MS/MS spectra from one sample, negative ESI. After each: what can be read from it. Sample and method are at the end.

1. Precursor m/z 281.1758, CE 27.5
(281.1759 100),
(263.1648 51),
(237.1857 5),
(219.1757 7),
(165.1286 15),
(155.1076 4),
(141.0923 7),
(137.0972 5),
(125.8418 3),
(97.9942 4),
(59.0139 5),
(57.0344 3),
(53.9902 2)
Ion formula C16H25O4-; adduct and structure open. (p = 1.00).

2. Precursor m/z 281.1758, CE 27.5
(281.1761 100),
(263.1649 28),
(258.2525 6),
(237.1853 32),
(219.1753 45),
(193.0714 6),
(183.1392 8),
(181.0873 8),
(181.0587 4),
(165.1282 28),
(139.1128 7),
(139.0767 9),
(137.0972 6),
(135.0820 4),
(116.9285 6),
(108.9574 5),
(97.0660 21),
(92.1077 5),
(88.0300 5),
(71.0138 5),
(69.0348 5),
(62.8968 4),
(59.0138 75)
Fragments: 219.1753 C15H23O-, 59.0138 C2H3O2-. Ion formula C16H25O4-; adduct and structure open. Class: Fatty Acyls. (p = 1.00).

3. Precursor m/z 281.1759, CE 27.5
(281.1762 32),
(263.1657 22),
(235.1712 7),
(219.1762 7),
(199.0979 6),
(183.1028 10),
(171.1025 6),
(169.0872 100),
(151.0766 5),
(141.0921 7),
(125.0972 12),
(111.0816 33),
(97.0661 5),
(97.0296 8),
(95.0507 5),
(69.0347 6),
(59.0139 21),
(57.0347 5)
Ion formula C16H25O4-; adduct and structure open. (p = 1.00).

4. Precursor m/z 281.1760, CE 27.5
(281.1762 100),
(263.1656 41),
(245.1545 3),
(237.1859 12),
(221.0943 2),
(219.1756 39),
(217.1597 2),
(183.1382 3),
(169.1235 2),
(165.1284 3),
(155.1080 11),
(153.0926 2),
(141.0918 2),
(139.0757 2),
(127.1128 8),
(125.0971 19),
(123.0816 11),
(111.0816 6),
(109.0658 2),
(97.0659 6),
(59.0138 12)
Ion formula C16H25O4-; adduct and structure open. (p = 1.00).

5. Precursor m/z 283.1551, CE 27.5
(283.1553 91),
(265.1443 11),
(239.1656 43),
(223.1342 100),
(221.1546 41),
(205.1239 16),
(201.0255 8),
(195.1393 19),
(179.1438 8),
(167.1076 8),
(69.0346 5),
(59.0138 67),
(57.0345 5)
Ion formula C15H23O5-; adduct and structure open. (p = 1.00).

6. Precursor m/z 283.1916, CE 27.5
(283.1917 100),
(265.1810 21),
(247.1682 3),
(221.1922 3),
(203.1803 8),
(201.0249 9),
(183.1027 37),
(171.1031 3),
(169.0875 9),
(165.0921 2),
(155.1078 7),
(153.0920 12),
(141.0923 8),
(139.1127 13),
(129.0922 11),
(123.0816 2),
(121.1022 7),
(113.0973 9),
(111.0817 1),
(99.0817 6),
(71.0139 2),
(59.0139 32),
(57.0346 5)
Ion formula C16H27O4-; adduct and structure open. (p = 1.00).

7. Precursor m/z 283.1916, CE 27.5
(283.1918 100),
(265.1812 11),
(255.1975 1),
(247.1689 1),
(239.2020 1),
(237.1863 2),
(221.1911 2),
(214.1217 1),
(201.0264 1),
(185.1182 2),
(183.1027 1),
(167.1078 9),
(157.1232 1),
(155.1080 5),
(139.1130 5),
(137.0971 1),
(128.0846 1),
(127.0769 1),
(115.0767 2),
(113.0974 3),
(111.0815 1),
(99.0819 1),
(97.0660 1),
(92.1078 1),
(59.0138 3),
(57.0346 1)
Main product ions: 265.1812 C16H25O3-, 167.1078 C10H15O2-, 155.1080 C9H15O2-. Ion formula C16H27O4-; adduct and structure open. (p = 1.00).

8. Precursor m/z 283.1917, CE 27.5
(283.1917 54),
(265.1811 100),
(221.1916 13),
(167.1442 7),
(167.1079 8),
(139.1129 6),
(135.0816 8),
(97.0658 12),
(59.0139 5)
Ion formula C16H27O4-; adduct and structure open. (p = 1.00).

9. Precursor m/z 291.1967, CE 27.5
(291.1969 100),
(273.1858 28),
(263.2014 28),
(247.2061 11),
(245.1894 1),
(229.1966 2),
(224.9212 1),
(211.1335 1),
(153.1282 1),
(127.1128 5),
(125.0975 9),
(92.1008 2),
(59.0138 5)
Peaks explained: 273.1858 C18H25O2-, 263.2014 C17H27O2-, 247.2061 C17H27O-, 125.0975 C8H13O-. Ion formula C18H27O3-; adduct and structure open. (p = 1.00).

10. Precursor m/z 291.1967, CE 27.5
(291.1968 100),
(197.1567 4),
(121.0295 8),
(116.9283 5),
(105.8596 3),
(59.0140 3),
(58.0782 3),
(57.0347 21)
Ion formula C18H27O3-; adduct and structure open. (p = 0.93).

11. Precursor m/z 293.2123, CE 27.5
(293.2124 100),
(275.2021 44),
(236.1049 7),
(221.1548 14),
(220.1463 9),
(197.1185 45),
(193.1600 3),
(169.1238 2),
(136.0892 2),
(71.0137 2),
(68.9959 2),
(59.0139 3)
Ion formula C18H29O3-; adduct and structure open. (p = 1.00).

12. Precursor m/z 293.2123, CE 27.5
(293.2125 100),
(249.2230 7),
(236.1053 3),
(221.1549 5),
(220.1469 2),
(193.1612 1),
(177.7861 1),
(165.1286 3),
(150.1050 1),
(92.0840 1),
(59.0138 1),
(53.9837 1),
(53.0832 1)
Ion formula C18H29O3-; adduct and structure open. (p = 1.00).

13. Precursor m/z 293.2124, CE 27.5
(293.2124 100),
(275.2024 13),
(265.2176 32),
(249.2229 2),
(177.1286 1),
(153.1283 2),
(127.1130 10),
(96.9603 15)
Ion formula C18H29O3-; adduct and structure open. Class: Fatty Acyls. (p = 1.00).

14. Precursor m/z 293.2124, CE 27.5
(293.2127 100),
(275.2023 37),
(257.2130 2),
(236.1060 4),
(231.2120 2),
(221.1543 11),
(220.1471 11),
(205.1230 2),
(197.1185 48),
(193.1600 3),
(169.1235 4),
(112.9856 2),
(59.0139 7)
Fragments: 275.2023 C18H27O2-, 221.1543 C14H21O2-, 197.1185 C11H17O3-, 59.0139 C2H3O2-. Ion formula C18H29O3-; adduct and structure open. (p = 1.00).

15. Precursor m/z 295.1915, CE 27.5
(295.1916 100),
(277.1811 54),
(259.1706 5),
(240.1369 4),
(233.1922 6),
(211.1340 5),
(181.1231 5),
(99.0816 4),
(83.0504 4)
Main product ions: 277.1811 C17H25O3-, 233.1922 C16H25O-. Ion C17H27O4-, likely [M-H]- of C17H28O4; structure open. (p = 0.86).

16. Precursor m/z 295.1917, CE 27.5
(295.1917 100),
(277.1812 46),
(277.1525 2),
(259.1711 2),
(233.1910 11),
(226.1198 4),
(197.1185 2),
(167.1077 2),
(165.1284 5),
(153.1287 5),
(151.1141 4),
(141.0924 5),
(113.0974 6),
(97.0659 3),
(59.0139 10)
Peaks explained: 277.1812 C17H25O3-, 233.1910 C16H25O-, 59.0139 C2H3O2-. Ion C17H27O4-, likely [M-H]- of C17H28O4; structure open. (p = 0.98).

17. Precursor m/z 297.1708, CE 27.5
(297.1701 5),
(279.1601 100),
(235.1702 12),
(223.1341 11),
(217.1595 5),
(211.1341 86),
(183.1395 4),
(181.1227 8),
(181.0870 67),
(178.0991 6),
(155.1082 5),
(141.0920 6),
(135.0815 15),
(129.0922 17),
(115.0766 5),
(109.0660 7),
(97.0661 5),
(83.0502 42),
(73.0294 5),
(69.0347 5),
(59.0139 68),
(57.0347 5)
Ion formula C16H25O5-; adduct and structure open. (p = 1.00).

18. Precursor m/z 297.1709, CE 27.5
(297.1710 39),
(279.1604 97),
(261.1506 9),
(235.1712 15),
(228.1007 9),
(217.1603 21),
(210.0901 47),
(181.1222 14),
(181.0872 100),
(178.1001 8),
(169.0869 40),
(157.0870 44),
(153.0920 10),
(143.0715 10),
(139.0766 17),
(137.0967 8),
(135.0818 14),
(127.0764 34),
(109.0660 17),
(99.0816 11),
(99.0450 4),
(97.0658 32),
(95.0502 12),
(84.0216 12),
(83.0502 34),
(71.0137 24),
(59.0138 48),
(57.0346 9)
Ion C16H25O5-, likely [M-H]- of C16H26O5; structure open. (p = 1.00).

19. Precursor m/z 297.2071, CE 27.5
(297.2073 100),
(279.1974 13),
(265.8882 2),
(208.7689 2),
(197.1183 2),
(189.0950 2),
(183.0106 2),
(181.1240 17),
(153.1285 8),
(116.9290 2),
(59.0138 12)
Ion formula C17H29O4-; adduct and structure open. (p = 0.99).

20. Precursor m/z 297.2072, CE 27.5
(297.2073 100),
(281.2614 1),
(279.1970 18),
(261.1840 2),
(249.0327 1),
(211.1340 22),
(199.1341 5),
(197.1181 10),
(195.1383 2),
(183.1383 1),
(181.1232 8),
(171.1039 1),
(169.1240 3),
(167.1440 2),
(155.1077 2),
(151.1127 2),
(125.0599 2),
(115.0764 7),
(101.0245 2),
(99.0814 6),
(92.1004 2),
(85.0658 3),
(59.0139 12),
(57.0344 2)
Ion formula C17H29O4-; adduct and structure open. (p = 1.00).

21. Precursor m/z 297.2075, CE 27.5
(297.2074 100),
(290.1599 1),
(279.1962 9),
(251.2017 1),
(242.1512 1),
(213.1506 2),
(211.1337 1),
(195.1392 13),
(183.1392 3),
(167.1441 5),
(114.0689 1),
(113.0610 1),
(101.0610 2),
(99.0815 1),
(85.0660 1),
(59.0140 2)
Ion formula C17H29O4-; adduct and structure open. (p = 0.99).

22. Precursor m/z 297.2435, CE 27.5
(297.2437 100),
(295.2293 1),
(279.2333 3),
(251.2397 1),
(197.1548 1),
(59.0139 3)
Ion formula C18H33O3-; adduct and structure open. (p = 1.00).

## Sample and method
Source given for the study: Cycas revoluta
Acquired on: Q Exactive
Project: Reference metabolome of Cycas revoluta, several tissues, redundant spectra removed
